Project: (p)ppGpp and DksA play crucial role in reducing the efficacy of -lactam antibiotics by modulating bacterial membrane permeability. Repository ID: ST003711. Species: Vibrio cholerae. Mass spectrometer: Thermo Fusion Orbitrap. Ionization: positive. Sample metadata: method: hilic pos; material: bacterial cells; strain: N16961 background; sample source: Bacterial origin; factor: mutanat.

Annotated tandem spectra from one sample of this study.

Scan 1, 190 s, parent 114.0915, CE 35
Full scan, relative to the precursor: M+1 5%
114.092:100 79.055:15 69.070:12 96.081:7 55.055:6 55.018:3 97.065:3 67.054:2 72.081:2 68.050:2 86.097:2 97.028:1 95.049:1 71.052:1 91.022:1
The ion is C6H12NO+. Confidence 1.00.
Annotated peaks: 55.018: C3H3O+ loss of C3H9N; 55.055: C4H7+ loss of C2H5NO; 67.054: C5H7+ loss of CH5NO; 68.050: C4H6N+ loss of C2H6O; 69.070: C5H9+ loss of CH3NO; 72.081: C4H10N+ loss of C2H2O; 79.055: C6H7+ loss of H2O + NH3; 86.097: C5H12N+ loss of CO; 96.081: C6H10N+ loss of H2O; 97.065: C6H9O+ loss of NH3; 114.092: precursor

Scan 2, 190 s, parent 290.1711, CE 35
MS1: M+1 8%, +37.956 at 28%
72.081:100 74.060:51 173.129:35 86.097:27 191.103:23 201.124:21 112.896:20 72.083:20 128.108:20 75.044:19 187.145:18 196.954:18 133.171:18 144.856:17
C12H24N3O5+; most likely C12H23N3O5 as [M+H]+. No structure assigned. Confidence 0.96.
Annotated peaks: 72.081: C4H10N+; 74.060: C3H8NO+; 75.044: C3H7O2+; 86.097: C5H12N+; 128.108: C7H14NO+; 173.129: C8H17N2O2+; 187.145: C9H19N2O2+; 191.103: C7H15N2O4+ loss of C5H9NO; 201.124: C9H17N2O3+ loss of C3H7NO2

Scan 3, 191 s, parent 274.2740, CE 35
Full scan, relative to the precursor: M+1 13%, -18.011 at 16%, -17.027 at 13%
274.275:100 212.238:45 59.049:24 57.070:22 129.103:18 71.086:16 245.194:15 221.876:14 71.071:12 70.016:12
The ion is C16H36NO2+. Confidence 0.99.
Annotated peaks: 57.070: C4H9+; 59.049: C3H7O+; 71.086: C5H11+; 212.238: C14H30N+ loss of C2H6O2; 274.275: precursor

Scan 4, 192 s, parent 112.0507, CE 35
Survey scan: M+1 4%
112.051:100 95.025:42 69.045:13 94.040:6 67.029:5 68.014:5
C4H5N3O, seen as [M+H]+. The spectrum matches Cytosine, c1(=N)ccnc(O)[nH]1 (MSI level 2). (Diazines).
Annotated peaks: 67.029: C3H3N2+ loss of CH3NO; 68.014: C3H2NO+ loss of CH4N2; 69.045: C3H5N2+ loss of HNCO; 94.040: C4H4N3+ loss of H2O; 95.025: C4H3N2O+ loss of NH3; 112.051: precursor

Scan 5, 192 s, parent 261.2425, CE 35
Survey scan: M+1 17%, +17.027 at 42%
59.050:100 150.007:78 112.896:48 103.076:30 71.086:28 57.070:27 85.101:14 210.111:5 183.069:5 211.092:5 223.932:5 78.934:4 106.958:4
C15H33O3+; most likely C15H32O3 as [M+H]+. No structure assigned. Likely class: Organooxygen compounds. Confidence 0.93.
Annotated peaks: 57.070: C4H9+; 59.050: C3H7O+; 71.086: C5H11+; 85.101: C6H13+; 103.076: C5H11O2+
Possible structures for C15H32O3 [M+H]+ (probability): 45% 1-[2-(2-methoxyethoxy)ethoxy]decane, CCCCCCCCCCOCCOCCOC; 55% none of these

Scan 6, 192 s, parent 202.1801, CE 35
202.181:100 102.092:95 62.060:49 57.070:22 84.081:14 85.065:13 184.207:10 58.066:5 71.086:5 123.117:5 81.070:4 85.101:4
Level 2: 4-Hydroxy-1-(2-hydroxyethyl)-2,2,6,6-tetramethylpiperidine | C11H23NO2 | [M+H]+ | CC1(C)CC(O)CC(C)(C)N1CCO.
Annotated peaks: 57.070: C4H9+; 58.066: C3H8N+; 62.060: C2H8NO+; 81.070: C6H9+; 84.081: C5H10N+ tetrahydropyridinium (piperidine type); 85.065: C5H9O+; 102.092: C5H12NO+; 123.117: C9H15+ loss of C2H9NO2; 202.181: precursor

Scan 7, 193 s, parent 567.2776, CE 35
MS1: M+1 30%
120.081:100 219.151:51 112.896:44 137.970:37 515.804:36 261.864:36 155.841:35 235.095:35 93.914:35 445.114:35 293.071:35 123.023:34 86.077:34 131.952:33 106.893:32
Not annotated.

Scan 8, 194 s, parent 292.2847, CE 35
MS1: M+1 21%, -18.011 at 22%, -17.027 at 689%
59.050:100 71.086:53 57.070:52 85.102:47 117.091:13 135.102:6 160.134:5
C16H38NO3+; most likely C16H34O3 as [M+NH4]+. No structure assigned. Confidence 0.95.
Annotated peaks: 57.070: C4H9+; 59.050: C3H7O+; 71.086: C5H11+; 85.102: C6H13+; 117.091: C6H13O2+; 135.102: C6H15O3+; 160.134: C8H18NO2+

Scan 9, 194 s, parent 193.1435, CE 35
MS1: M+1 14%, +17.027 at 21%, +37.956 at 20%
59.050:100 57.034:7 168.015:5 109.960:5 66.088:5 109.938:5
The ion is C9H21O4+. Confidence 0.94.
Annotated peaks: 57.034: C3H5O+; 59.050: C3H7O+
Possible structures for C9H20O4 [M+H]+ (probability): 23% 2-[2-(2-hydroxypropoxy)propoxy]propan-1-ol, CC(O)COC(C)COC(C)CO; 4% CC(CO)OCCCOCCCO (in silico); 3% 2-[2-(1-hydroxypropan-2-yloxy)propoxy]propan-1-ol, CC(CO)OCC(C)OC(C)CO; 3% CCOCCC(OCC)OCCO (in silico); 67% none of these

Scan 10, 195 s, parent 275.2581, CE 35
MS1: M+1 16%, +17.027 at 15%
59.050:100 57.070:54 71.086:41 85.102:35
C16H35O3+; most likely C16H34O3 as [M+H]+. No structure assigned. Confidence 0.99.
Annotated peaks: 57.070: C4H9+; 59.050: C3H7O+; 71.086: C5H11+; 85.102: C6H13+
Possible structures for C16H34O3 [M+H]+ (probability): 11% 1-(1-decoxypropan-2-yloxy)propan-2-ol, CCCCCCCCCCOCC(C)OCC(C)O; 8% CC(C)CCCC(C)CCOCC(C)OCC(C)O (in silico); 81% none of these

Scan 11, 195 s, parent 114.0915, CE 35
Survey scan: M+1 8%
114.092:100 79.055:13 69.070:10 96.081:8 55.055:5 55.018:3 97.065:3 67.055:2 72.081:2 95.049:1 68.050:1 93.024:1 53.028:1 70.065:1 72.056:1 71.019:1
The ion is C6H12NO+. Confidence 1.00.
Annotated peaks: 55.018: C3H3O+ loss of C3H9N; 55.055: C4H7+ loss of C2H5NO; 67.055: C5H7+ loss of CH5NO; 68.050: C4H6N+ loss of C2H6O; 69.070: C5H9+ loss of CH3NO; 70.065: C4H8N+ loss of C2H4O; 72.081: C4H10N+ loss of C2H2O; 79.055: C6H7+ loss of H2O + NH3; 96.081: C6H10N+ loss of H2O; 97.065: C6H9O+ loss of NH3; 114.092: precursor

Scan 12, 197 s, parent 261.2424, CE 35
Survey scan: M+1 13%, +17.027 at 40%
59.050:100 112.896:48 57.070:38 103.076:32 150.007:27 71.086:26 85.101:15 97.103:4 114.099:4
C15H33O3+; most likely C15H32O3 as [M+H]+. No structure assigned. Likely class: Organooxygen compounds. Confidence 0.96.
Annotated peaks: 57.070: C4H9+; 59.050: C3H7O+; 71.086: C5H11+; 85.101: C6H13+; 103.076: C5H11O2+
Possible structures for C15H32O3 [M+H]+ (probability): 45% 1-[2-(2-methoxyethoxy)ethoxy]decane, CCCCCCCCCCOCCOCCOC; 55% none of these

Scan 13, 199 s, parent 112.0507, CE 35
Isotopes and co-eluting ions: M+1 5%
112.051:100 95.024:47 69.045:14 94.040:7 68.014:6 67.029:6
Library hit: Cytosine; C4H5N3O; [M+H]+; N=c1ccnc(O)[nH]1. Class: Organoheterocyclic compounds / Diazines.
Annotated peaks: 67.029: C3H3N2+ loss of CH3NO; 68.014: C3H2NO+ loss of CH4N2; 69.045: C3H5N2+ loss of HNCO; 94.040: C4H4N3+ loss of H2O; 95.024: C4H3N2O+ loss of NH3; 112.051: precursor

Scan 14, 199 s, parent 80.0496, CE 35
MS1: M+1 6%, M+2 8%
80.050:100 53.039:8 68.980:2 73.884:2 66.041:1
The ion is C5H6N+. May be an in-source fragment. Confidence 1.00.
Annotated peaks: 53.039: C4H5+ loss of HCN; 80.050: precursor

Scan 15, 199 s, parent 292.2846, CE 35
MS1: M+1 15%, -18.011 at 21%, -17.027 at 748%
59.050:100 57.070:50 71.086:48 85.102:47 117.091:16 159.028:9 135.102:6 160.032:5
C16H38NO3+; most likely C16H34O3 as [M+NH4]+. No structure assigned. Confidence 0.95.
Annotated peaks: 57.070: C4H9+; 59.050: C3H7O+; 71.086: C5H11+; 85.102: C6H13+; 117.091: C6H13O2+; 135.102: C6H15O3+

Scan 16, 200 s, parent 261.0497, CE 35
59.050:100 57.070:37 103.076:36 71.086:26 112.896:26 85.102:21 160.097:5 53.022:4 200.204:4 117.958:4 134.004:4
The ion is C8H10KN6O2+. Another ion of the same compound would help confirm this. Confidence 0.98.
Annotated peaks: 57.070: C4H9+; 59.050: C3H7O+

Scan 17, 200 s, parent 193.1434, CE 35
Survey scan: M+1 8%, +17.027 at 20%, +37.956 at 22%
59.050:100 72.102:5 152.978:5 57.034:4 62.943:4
The ion is C9H21O4+. Confidence 0.98.
Annotated peaks: 57.034: C3H5O+; 59.050: C3H7O+
Possible structures for C9H20O4 [M+H]+ (probability): 28% 2-[2-(2-hydroxypropoxy)propoxy]propan-1-ol, CC(O)COC(C)COC(C)CO; 11% 3-[3-(3-hydroxypropoxy)propoxy]propan-1-ol, OCCCOCCCOCCCO; 4% CC(CO)OCCCOCCCO (in silico); 57% none of these

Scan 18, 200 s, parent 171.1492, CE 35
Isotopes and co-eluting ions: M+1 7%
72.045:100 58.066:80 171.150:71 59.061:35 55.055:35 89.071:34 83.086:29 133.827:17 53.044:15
C9H19N2O+; most likely C9H18N2O as [M+H]+. No structure assigned. Confidence 0.86.
Annotated peaks: 55.055: C4H7+; 58.066: C3H8N+; 59.061: C2H7N2+; 72.045: C3H6NO+ loss of C6H13N; 83.086: C6H11+ loss of C3H8N2O; 89.071: C3H9N2O+ loss of C6H10; 171.150: precursor

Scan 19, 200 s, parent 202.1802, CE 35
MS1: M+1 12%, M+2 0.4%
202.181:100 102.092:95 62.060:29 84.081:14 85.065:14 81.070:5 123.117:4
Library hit: 4-Hydroxy-1-(2-hydroxyethyl)-2,2,6,6-tetramethylpiperidine; C11H23NO2; [M+H]+; CC1(C)CC(O)CC(C)(C)N1CCO.
Annotated peaks: 62.060: C2H8NO+; 81.070: C6H9+; 84.081: C5H10N+ tetrahydropyridinium (piperidine type); 85.065: C5H9O+; 102.092: C5H12NO+; 123.117: C9H15+ loss of C2H9NO2; 202.181: precursor

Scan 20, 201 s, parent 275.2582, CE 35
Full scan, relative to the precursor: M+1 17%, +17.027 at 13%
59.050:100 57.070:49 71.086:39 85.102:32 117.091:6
C16H35O3+; most likely C16H34O3 as [M+H]+. No structure assigned. Confidence 0.99.
Annotated peaks: 57.070: C4H9+; 59.050: C3H7O+; 71.086: C5H11+; 85.102: C6H13+; 117.091: C6H13O2+
Possible structures for C16H34O3 [M+H]+ (probability): 11% 1-(1-decoxypropan-2-yloxy)propan-2-ol, CCCCCCCCCCOCC(C)OCC(C)O; 8% CC(C)CCCC(C)CCOCC(C)OCC(C)O (in silico); 81% none of these
